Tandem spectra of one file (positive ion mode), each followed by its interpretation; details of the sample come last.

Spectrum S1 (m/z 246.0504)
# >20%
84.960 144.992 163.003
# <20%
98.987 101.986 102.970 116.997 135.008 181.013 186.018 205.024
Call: Unknown. tR 339 s.

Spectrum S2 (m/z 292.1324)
# >20%
91.054 [C7H7+] 246.127 [C18H16N+ (loss of CH2O2)] 292.132 [precursor]
# <20%
103.054 [C8H7+] 107.049 [C7H7O+] 131.049 [C9H7O+] 143.073 144.081 [C10H10N+] 155.073 [C11H9N+•] 156.081 [C11H10N+] 168.081 [C12H10N+] 244.111 [C18H14N+ (loss of CH4O2)] 247.131
Call: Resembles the [M+H]+ spectrum of 3-phenyl-2-pyrrolylpropanoic acid (O=C(O)C(Cc1ccccc1)n1cccc1, m/z 216.1019); the precursor differs by +C6H4. Likely C19H17NO2, observed as [M+H]+. The scaffold is a hypothesis. tR 340 s.

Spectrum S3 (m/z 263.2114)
# >20%
133.101 [C10H13+] 147.117 [C11H15+] 203.179 [C15H23+ (loss of CH4N2O)]
# <20%
69.070 [C5H9+] 83.022 95.086 [C7H11+] 105.070 [C8H9+] 107.085 [C8H11+] 109.101 [C8H13+] 121.101 [C9H13+] 161.133 [C12H17+] 161.859
Call: Ion formula C16H27N2O+; adduct and structure open. (p = 0.94). tR 345 s.

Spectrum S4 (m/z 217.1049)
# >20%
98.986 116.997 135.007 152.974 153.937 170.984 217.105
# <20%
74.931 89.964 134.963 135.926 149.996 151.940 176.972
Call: Not annotated. tR 355 s.

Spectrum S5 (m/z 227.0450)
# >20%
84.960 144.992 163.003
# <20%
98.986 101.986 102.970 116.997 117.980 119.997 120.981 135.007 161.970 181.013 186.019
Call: Not annotated. tR 369 s.

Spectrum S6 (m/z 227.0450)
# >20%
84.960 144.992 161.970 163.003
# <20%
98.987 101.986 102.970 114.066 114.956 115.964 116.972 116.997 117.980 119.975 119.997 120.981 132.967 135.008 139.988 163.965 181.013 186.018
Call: No annotation. tR 403 s.

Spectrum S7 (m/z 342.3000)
# >20%
86.060 [C4H8NO+] 104.070 [C4H10NO2+] 324.289 [C20H38NO2+ (loss of H2O)]
# <20%
71.086 [C5H11+] 85.101 [C6H13+] 95.086 [C7H11+] 105.034 [C7H5O+] 163.075
Call: C20H40NO3+; most likely C20H39NO3 as [M+H]+. No structure assigned. (p = 0.96). tR 443 s.

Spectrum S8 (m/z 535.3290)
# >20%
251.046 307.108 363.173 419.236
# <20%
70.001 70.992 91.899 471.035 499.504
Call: No annotation. tR 462 s.

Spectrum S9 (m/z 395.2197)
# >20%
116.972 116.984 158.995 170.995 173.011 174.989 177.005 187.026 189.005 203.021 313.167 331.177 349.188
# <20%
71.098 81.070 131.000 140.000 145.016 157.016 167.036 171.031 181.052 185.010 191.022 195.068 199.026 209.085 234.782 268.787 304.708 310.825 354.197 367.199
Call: Not annotated. tR 484 s.

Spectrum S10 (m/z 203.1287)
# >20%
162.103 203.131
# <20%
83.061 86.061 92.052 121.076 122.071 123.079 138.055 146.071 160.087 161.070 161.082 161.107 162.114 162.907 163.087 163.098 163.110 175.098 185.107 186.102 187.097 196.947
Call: No confident match or formula. tR 704 s.

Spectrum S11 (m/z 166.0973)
# >20%
83.060 [C4H7N2+ (loss of C4H5NO)] 124.087 [C6H10N3+ (loss of C2H2O)] 125.082 166.097 [precursor]
# <20%
59.061 [C2H7N2+] 125.071 [C6H9N2O+ (loss of C2H3N)] 148.087 [C8H10N3+ (loss of H2O)] 149.071 [C8H9N2O+ (loss of NH3)] 149.082
Call: Ion formula C8H12N3O+; adduct and structure open. (p = 0.99). tR 704 s.

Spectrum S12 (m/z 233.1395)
# >20%
73.029 109.076 [C6H9N2+] 124.087 [C6H10N3+] 150.102 [C8H12N3+ (loss of C4H5NO)] 164.920 164.930 174.103 [C10H12N3+ (loss of C2H5NO)] 188.092 191.092 [C9H11N4O+ (loss of C3H6)] 191.130 [C10H15N4+ (loss of C2H2O)] 216.114 [C12H14N3O+ (loss of NH3)] 233.140 [precursor]
# <20%
59.061 [C2H7N2+] 80.948 96.922 107.967 123.091 [C7H11N2+] 133.076 [C8H9N2+] 136.087 [C7H10N3+ (loss of C5H7NO)] 148.087 [C8H10N3+ (loss of C4H7NO)] 149.071 [C8H9N2O+ (loss of C4H8N2)] 149.082 [C7H9N4+ (loss of C5H8O)] 150.066 [C7H8N3O+ (loss of C5H9N)] 150.077 151.098 [C7H11N4+ (loss of C5H6O)] 163.097 [C8H11N4+ (loss of C4H6O)] 173.107 [C11H13N2+ (loss of CH4N2O)] 174.128 175.086 [C10H11N2O+ (loss of C2H6N2)] 176.081 [C9H10N3O+ (loss of C3H7N)] 190.096 192.076 192.112 215.093 215.130 [C12H15N4+ (loss of H2O)] 216.076
Call: Ion formula C12H17N4O+; adduct and structure open. This ion alone may not settle the call. (p = 0.91). tR 707 s.

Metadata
Organism: Homo sapiens
MS platform: Q Exactive
Study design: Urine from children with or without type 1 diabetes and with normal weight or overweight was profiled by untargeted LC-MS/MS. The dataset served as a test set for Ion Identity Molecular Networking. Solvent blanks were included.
Material: urine
Method: C18 RP-UHPLC, positive mode, Q Exactive
Dataset: IIN - Seed Urine Data
Tags: Urine, Diabetes, Human
